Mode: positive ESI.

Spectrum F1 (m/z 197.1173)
strong (>30%): 91.0535 [C7H7+ loss of C4H10O3] 105.0694 [C8H9+ loss of C3H8O3] 107.0853 [C8H11+ loss of C3H6O3] 133.1012 [C10H13+ loss of CH2O2 + H2O] 135.1169 [C10H15+ loss of CH2O3] 179.1071 197.1176 [C11H17O3+ precursor]
medium (5-30%): 79.0534 [C6H7+ loss of C5H10O3] 93.0695 [C7H9+ loss of C4H8O3] 95.0483 [C6H7O+ loss of C5H10O2] 119.0853 [C9H11+ loss of C2H6O3] 131.0858 [C10H11+ loss of CH6O3] 161.0966 [C11H13O+ loss of 2 H2O]
weak (<5%): 109.1008 [C8H13+ loss of C3H4O3] 121.0651 [C8H9O+ loss of C3H8O2] 123.0438 [C7H7O2+ loss of C4H10O] 123.1164 [C9H15+ loss of C2H2O3] 137.0957 [C9H13O+ loss of C2H4O2] 146.0727
What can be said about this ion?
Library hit: Loliolide; C11H16O3; [M+H]+; C12=CC(=O)OC1(C)CC(O)CC2(C)C. Compound class: Organoheterocyclic compounds > Benzofurans. Retention 332 s.

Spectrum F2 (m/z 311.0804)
strong (>30%): 92.0487 [C6H6N+ (piece *c1ccc(N)cc1)] 108.0438 [C6H6NO+] 156.0766 [C6H10N3O2+ (piece *Nc1cc(OC)nc(OC)n1)] 311.0806 [C12H15N4O4S+ precursor]
medium (5-30%): 154.0609 [C6H8N3O2+ (piece *Nc1cc(OC)nc(OC)n1)] 173.0583
weak (<5%): 80.0485 127.0498 [C5H7N2O2+ loss of C7H8N2O2S] 157.0793
Which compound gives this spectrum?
Level 2: Sulfadimethoxine | C12H14N4O4S | [M+H]+ | COc1cc(NS(=O)(=O)c2ccc(N)cc2)nc(OC)n1. Belongs to Benzenoids > Benzene and substituted derivatives. Retention 427 s.

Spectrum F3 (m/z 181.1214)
strong (>30%): 181.1222 [C11H17O2+ precursor]
medium (5-30%): 79.0531 [C6H7+ loss of C5H10O2] 81.0690 [C6H9+ loss of C5H8O2] 91.0537 [C7H7+ loss of C4H10O2] 93.0690 [C7H9+ loss of C4H8O2] 95.0849 [C7H11+ loss of C4H6O2] 105.0693 [C8H9+ loss of C3H8O2] 107.0849 [C8H11+ loss of C3H6O2] 119.0853 [C9H11+ loss of C2H6O2] 121.1007 [C9H13+ loss of C2H4O2] 135.1165 [C10H15+ loss of CH2O2] 163.1117 [C11H15O+ loss of H2O]
weak (<5%): 67.0529 97.0639 [C6H9O+ loss of C5H8O] 111.0438 123.0796 [C8H11O+ loss of C3H6O] 130.0777 145.1010 [C11H13+ loss of 2 H2O] 148.0907
What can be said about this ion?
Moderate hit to Dihydroactinidiolide, CC1(C)CCCC2(C)OC(=O)C=C12; C11H16O2 as [M+H]+. The formula is firmer than the structure. Retention 473 s.

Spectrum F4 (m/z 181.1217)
strong (>30%): 181.1220 [C11H17O2+ precursor]
medium (5-30%): 79.0530 [C6H7+ loss of C5H10O2] 91.0533 [C7H7+ loss of C4H10O2] 93.0689 [C7H9+ loss of C4H8O2] 95.0844 [C7H11+ loss of C4H6O2] 105.0690 [C8H9+ loss of C3H8O2] 107.0847 [C8H11+ loss of C3H6O2] 121.1004 [C9H13+ loss of C2H4O2] 135.1164 [C10H15+ loss of CH2O2] 163.1114 [C11H15O+ loss of H2O]
weak (<5%): 67.0528 77.0373 81.0688 [C6H9+ loss of C5H8O2] 83.0484 [C5H7O+ loss of C6H10O] 97.0642 [C6H9O+ loss of C5H8O] 111.0437 [C6H7O2+ loss of C5H10] 117.0701 [C9H9+ loss of C2H8O2] 119.0850 [C9H11+ loss of C2H6O2] 123.0800 [C8H11O+ loss of C3H6O] 130.0768 139.0747 [C8H11O2+ loss of C3H6] 145.1008 [C11H13+ loss of 2 H2O]
Identity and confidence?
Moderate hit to Dihydroactinidiolide, CC1(C)CCCC2(C)OC(=O)C=C12; C11H16O2 as [M+H]+. The formula is firmer than the structure. Belongs to Organoheterocyclic compounds / Benzofurans. Retention 504 s.

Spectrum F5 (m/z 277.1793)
strong (>30%): 137.0597 [C8H9O2+ loss of C9H16O]
medium (5-30%): 81.0690 [C6H9+ loss of C11H16O3] 93.0685 109.0645 [C7H9O+ loss of C10H16O2] 277.1789 [C17H25O3+ precursor]
Which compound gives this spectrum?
Composition C17H25O3+; not identified further. Retention 611 s.

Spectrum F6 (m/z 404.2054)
strong (>30%): 105.0695 [C8H9+] 121.0643 [C8H9O+]
medium (5-30%): 85.0281 [C4H5O2+] 387.1804 [C22H27O6+ loss of NH3]
weak (<5%): 69.0324 [C4H5O+]
Identity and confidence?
Likely formula C22H26O6 ([M+NH4]+, ion C22H30NO6+). Retention 613 s.
Possible structures for C22H26O6 [M+NH4]+ (probability): Cc1ccc(C2OC3COC(c4ccc(C)cc4)OC3C(C(O)CO)O2)cc1, p=0.47; Cc1ccc(C2OCC(C(O)C(O)C3COC(c4ccc(C)cc4)O3)O2)cc1, p=0.09; Cc1ccccc1C1OC2COC(c3ccccc3C)OC2C(C(O)CO)O1, p=0.04; Cc1ccc(C2OCC(C3OC(c4ccc(C)cc4)OC3C(O)CO)O2)cc1, p=0.03; something else, p=0.37

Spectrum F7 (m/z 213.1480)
strong (>30%): 111.0435 [C6H7O2+ loss of C6H14O] 125.0591 [C7H9O2+ loss of C5H12O] 181.1224 [C11H17O2+ loss of CH4O]
medium (5-30%): 81.0691 [C6H9+ loss of C6H12O3] 93.0691 [C7H9+ loss of C5H12O3] 97.0641 [C6H9O+ loss of C6H12O2] 107.0848 [C8H11+ loss of C4H10O3] 109.0641 [C7H9O+ loss of C5H12O2] 112.0468 135.1164 [C10H15+ loss of C2H6O3] 145.1007 [C11H13+ loss of CH8O3] 163.1116 [C11H15O+ loss of CH6O2] 213.1493 [C12H21O3+ precursor]
weak (<5%): 127.0747 137.0598
Annotation?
Composition C12H21O3+; not identified further. Retention 671 s.

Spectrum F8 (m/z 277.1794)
strong (>30%): 81.0688 [C6H9+ loss of C11H16O3] 137.0594 [C8H9O2+ loss of C9H16O]
medium (5-30%): 95.0845 [C7H11+ loss of C10H14O3] 109.0640 [C7H9O+ loss of C10H16O2] 121.1005 [C9H13+ loss of C8H12O3] 125.0596 [C7H9O2+ loss of C10H16O] 147.1158 [C11H15+ loss of C6H10O3] 231.1745 [C16H23O+ loss of CH2O2] 261.2227 277.1799 [C17H25O3+ precursor]
weak (<5%): 175.1115 [C12H15O+ loss of C5H10O2]
Annotation?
Composition C17H25O3+; not identified further. Retention 700 s.

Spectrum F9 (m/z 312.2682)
strong (>30%): 121.0882 [C8H11N+•] 312.2690 [C22H34N+ precursor]
medium (5-30%): 134.0960 [C9H12N+ loss of C13H22] 148.1120 [C10H14N+ loss of C12H20]
weak (<5%): 67.0526 81.0687 [C6H9+] 95.0852 [C7H11+] 160.1112 162.1293 176.1437 [C12H18N+ loss of C10H16] 204.1747 [C14H22N+ loss of C8H12]
What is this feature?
Composition C22H34N+; not identified further. Likely class: Pyridines and derivatives. Retention 743 s.

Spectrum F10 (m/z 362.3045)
strong (>30%): 131.0489 [C9H7O+] 149.0596 [C9H9O2+] 151.0751 [C9H11O2+] 163.0754 [C10H11O2+ loss of C13H29N] 362.3053 [C23H40NO2+ precursor]
medium (5-30%): 103.0537 [C8H7+] 117.0696 [C9H9+] 137.0596 [C8H9O2+] 145.0647 [C10H9O+] 159.0809 [C11H11O+] 177.0912 [C11H13O2+ loss of C12H27N] 345.2799
weak (<5%): 91.0538 105.0696
Identity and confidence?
Composition C23H40NO2+; not identified further. Likely class: Carboxylic acids and derivatives. Retention 752 s.

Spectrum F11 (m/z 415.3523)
strong (>30%): 70.0638 115.0860 [C5H11N2O+] 415.3526 [C23H47N2O4+ precursor]
medium (5-30%): 397.3414 [C23H45N2O3+ loss of H2O]
weak (<5%): 97.0747
Which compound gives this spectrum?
Likely formula C23H46N2O4 ([M+H]+, ion C23H47N2O4+). Retention 753 s.
Possible structures for C23H46N2O4 [M+H]+ (probability): 3-hydroxyoctadecanoyl ornithine, CCCCCCCCCCCCCCCC(O)CC(=O)NC(CCCN)C(=O)O, p=0.26; CCCCCCC(O)CCCCCCCCCCC(=O)NC(CCCN)C(=O)O (in silico), p=0.06; something else, p=0.68

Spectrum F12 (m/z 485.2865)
strong (>30%): 313.2739 [C19H37O3+ loss of C3H9O6P]
medium (5-30%): 71.0845 [C5H11+] 85.1001 [C6H13+] 95.0846 [C7H11+] 98.9835 [H4O4P+] 155.0105 [C3H8O5P+] 449.2659 [C22H42O7P+ loss of 2 H2O]
weak (<5%): 109.1005 [C8H13+] 467.3548
Which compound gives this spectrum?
[M+H]+ of LPG 16:0, C22H45O9P. Retention 758 s.

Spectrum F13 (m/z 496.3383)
strong (>30%): 104.1064 [C5H14NO+] 184.0735 [C5H15NO4P+] 496.3390 [C24H51NO7P+ precursor]
medium (5-30%): 86.0957 [C5H12N+] 124.9996 [C2H6O4P+]
weak (<5%): 166.0629 [C5H13NO3P+] 185.0770 313.2742 478.3279
What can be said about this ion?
LPC 16:0, C24H50NO7P, [M+H]+; lysophosphatidylcholine by its class-specific fragments. Branching and the place of the chain on the backbone are not determined. Retention 766 s.

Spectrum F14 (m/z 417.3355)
strong (>30%): 107.0853 [C8H11+] 159.1168 [C12H15+] 417.3358 [C27H45O3+ precursor]
medium (5-30%): 81.0688 [C6H9+] 95.0850 [C7H11+] 97.0640 [C6H9O+] 105.0694 [C8H9+] 109.1007 [C8H13+] 119.0851 [C9H11+] 121.1010 [C9H13+] 123.1164 [C9H15+] 133.1013 [C10H13+] 135.1170 [C10H15+] 145.1010 [C11H13+] 147.1170 [C11H15+] 157.1012 [C12H13+] 161.1326 173.0961 [C12H13O+] 175.1116 [C12H15O+] 217.1589 381.3155 [C27H41O+ loss of 2 H2O] 399.3264 [C27H43O2+ loss of H2O]
Identity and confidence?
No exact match. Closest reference: 7-Oxocholesterol, CC(C)CCCC(C)C1CCC2C3C(=O)C=C4CC(O)CCC4(C)C3CCC12C ([M+H]+ 401.3414), shifted by +15.9949 (+O). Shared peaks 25, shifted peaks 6. Ion C27H45O3+, neutral C27H44O3. Treat the relationship as a lead only. Retention 807 s.

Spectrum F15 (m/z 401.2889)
strong (>30%): 239.2374 [C16H31O+ loss of C6H10O5]
medium (5-30%): 71.0843 81.0688 [C6H9+] 95.0848 [C7H11+] 97.0276 [C5H5O2+] 99.0434 [C5H7O2+] 109.1010 [C8H13+] 123.1158 [C9H15+] 127.0392 [C6H7O3+] 145.0505 383.2804 401.2896 [C22H41O6+ precursor]
weak (<5%): 69.0320
What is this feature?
Composition C22H41O6+; not identified further. Retention 813 s.

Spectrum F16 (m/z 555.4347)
strong (>30%): 116.0701 [C5H10NO2+] 380.3161 [C23H42NO3+ loss of C8H17NO3] 555.4351 [C31H59N2O6+ precursor]
medium (5-30%): 70.0640 [C4H8N+] 83.0847 [C6H11+] 97.1003 [C7H13+] 265.2528 [C18H33O+] 336.3267 [C22H42NO+] 439.3898 [C26H51N2O3+ loss of C5H8O3]
weak (<5%): 95.0848 [C7H11+] 109.1006 121.1008 [C9H13+] 135.1169
Which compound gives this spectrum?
Composition C31H59N2O6+; not identified further. Likely class: Carboxylic acids and derivatives. Retention 830 s.

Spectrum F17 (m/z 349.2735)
strong (>30%): 123.0799 [C8H11O+] 179.1433 [C12H19O+ loss of C10H18O2] 349.2739 [C22H37O3+ precursor]
medium (5-30%): 95.0844 [C7H11+] 109.0645 [C7H9O+] 135.0809 [C9H11O+]
weak (<5%): 81.0692 [C6H9+]
What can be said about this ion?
Likely formula C22H36O3 ([M+H]+, ion C22H37O3+). Retention 855 s.
Possible structures for C22H36O3 [M+H]+ (probability): 12,15-Epoxy-13,14-dimethyleicosa-10,12,14-trienoic acid, CCCCCc1oc(C=CCCCCCCCCC(=O)O)c(C)c1C, p=0.50; 10-(4-octylfuran-3-yl)dec-8-enoic acid, CCCCCCCCc1cocc1CC=CCCCCCCC(=O)O, p=0.04; something else, p=0.46

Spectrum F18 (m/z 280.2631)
strong (>30%): 81.0690 [C6H9+ loss of C12H25NO] 83.0848 [C6H11+ loss of C12H23NO] 95.0849 [C7H11+ loss of C11H23NO] 109.1006 [C8H13+ loss of C10H21NO] 245.2264 [C18H29+ loss of H2O + NH3] 263.2368 [C18H31O+ loss of NH3] 280.2635 [C18H34NO+ precursor]
medium (5-30%): 69.0687 [C5H9+] 79.0533 [C6H7+] 91.0536 [C7H7+ loss of C11H27NO] 93.0692 [C7H9+ loss of C11H25NO] 97.1006 [C7H13+ loss of C11H21NO] 107.0851 [C8H11+ loss of C10H23NO] 111.0800 [C7H11O+ loss of C11H23N] 114.0913 [C6H12NO+ loss of C12H22] 123.1166 [C9H15+ loss of C9H19NO] 133.1010 [C10H13+ loss of C8H21NO] 137.1324 [C10H17+ loss of C8H17NO] 147.1168 [C11H15+ loss of C7H19NO] 161.1333 165.1639 [C12H21+ loss of C6H13NO] 179.1795 [C13H23+ loss of C5H11NO]
What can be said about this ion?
Composition C18H34NO+; not identified further. Likely class: Fatty Acyls. Retention 887 s.

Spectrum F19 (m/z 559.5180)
strong (>30%): 263.2372 [C18H31O+] 280.2635 [C18H34NO+]
medium (5-30%): 81.0689 [C6H9+] 95.0849 [C7H11+] 97.1006 [C7H13+] 109.1008 [C8H13+] 114.0909 [C6H12NO+] 121.1008 [C9H13+] 123.1167 [C9H15+] 133.1003 [C10H13+] 147.1172 [C11H15+] 165.1642 [C12H21+] 179.1801 245.2259 [C18H29+]
weak (<5%): 69.0685 111.0798 151.1482 161.1329 [C12H17+] 175.1487 184.1689 198.1857
Identity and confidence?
Composition C36H67N2O2+; not identified further. Retention 889 s.

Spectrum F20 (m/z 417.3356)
strong (>30%): 95.0850 [C7H11+] 381.3150 [C27H41O+ loss of 2 H2O] 399.3261 [C27H43O2+ loss of H2O] 417.3361 [C27H45O3+ precursor]
medium (5-30%): 81.0690 [C6H9+] 93.0690 [C7H9+] 97.0643 [C6H9O+] 105.0698 [C8H9+] 107.0850 [C8H11+] 109.1007 [C8H13+] 119.0851 [C9H11+] 121.1008 [C9H13+] 123.0799 [C8H11O+] 131.0849 [C10H11+] 133.1008 [C10H13+] 135.1163 [C10H15+] 145.1011 [C11H13+] 147.1167 [C11H15+] 157.1011 [C12H13+] 159.1169 [C12H15+] 173.0967 175.1113 [C12H15O+]
Which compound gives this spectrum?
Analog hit: a known compound | CC(C)CCCC(C)C1CCC2C3CC4OC45CC(O)CCC5(C)C3CCC12C | [M+H]+ | delta +13.9793 | +O -H2. 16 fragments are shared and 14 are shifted. Likely C27H44O3, observed as [M+H]+. Probably CH2 oxidized to a carbonyl; the site is not known. Treat the relationship as a lead only. Retention 891 s.

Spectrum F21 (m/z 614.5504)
strong (>30%): 95.0851 [C7H11+] 109.1007 [C8H13+] 282.2797 [C18H36NO+] 333.2779 [C22H37O2+]
medium (5-30%): 81.0690 [C6H9+] 99.0800 [C6H11O+] 121.1005 [C9H13+] 135.1164 [C10H15+] 149.1328 [C11H17+] 161.1329 [C12H17+] 175.1500 191.1805 203.1791 [C15H23+]
Identity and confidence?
Formula only (level 4): ion C40H72NO3+; adduct uncertain. Retention 961 s.

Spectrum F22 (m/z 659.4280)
strong (>30%): 109.1008 [C8H13+] 659.4294 [C42H59O6+ precursor]
medium (5-30%): 107.0851 [C8H11+] 119.0854 [C9H11+] 121.1012 [C9H13+] 127.1119 [C8H15O+] 133.1011 [C10H13+] 135.0805 [C9H11O+] 137.0961 [C9H13O+] 143.0857 [C11H11+] 145.1009 [C11H13+] 147.0806 [C10H11O+] 149.0959 [C10H13O+] 157.1012 [C12H13+] 159.1170 [C12H15+] 161.0966 [C11H13O+] 171.1172 [C13H15+] 195.1179 199.1483 [C15H19+] 213.1278 [C15H17O+] 581.3980 641.4185
Identity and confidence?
Putatively Fucoxanthin (C42H58O6, [M+H]+): C(C)(=CC=CC(C)=CC=CC=C(C)C=CC=C(C)C=C=C1C(C)(C)CC(OC(C)=O)CC1(C)O)C(=O)CC12OC1(C)CC(O)CC2(C)C Regioisomers cannot be ruled out by MS2. Retention 979 s.

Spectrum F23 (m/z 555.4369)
strong (>30%): 116.0703 [C5H10NO2+] 380.3168 [C23H42NO3+ loss of C8H17NO3] 555.4352 [C31H59N2O6+ precursor]
medium (5-30%): 70.0641 [C4H8N+] 83.0847 [C6H11+] 97.1007 [C7H13+] 265.2528 [C18H33O+] 439.3899 [C26H51N2O3+ loss of C5H8O3]
weak (<5%): 88.0746 [C4H10NO+] 111.1166 [C8H15+] 121.1008 [C9H13+]
Best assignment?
Composition C31H59N2O6+; not identified further. Likely class: Carboxylic acids and derivatives. Retention 1016 s.

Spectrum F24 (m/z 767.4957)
strong (>30%): 285.2429 [C17H33O3+] 313.2741 [C19H37O3+]
medium (5-30%): 71.0844 [C5H11+] 95.0849 [C7H11+] 97.1008 [C7H13+] 109.1005 [C8H13+] 123.1168 [C9H15+] 191.0011 [C6H7O5S+] 211.2064 239.2370 [C16H31O+] 303.2535 [C17H35O4+] 523.4703 [C33H63O4+] 539.2859 [C25H47O10S+]
weak (<5%): 111.1158 137.1323 [C10H17+]
Best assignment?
Likely formula C39H74O12S ([M+H]+, ion C39H75O12S+). Retention 1023 s.

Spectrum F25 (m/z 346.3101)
strong (>30%): 105.0694 [C8H9+] 346.3109 [C23H40NO+ precursor]
medium (5-30%): 122.0960 [C8H12N+]
weak (<5%): 79.0532
Annotation?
Likely formula C23H39NO ([M+H]+, ion C23H40NO+). Likely class: Fatty Acyls. Retention 1045 s.

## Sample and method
Organism or sample type: Acanthophora
Mass spectrometer: impact II
Preparation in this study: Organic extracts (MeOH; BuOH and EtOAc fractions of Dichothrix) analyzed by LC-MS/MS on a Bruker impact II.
Title: Sea Urchin Feeding studies
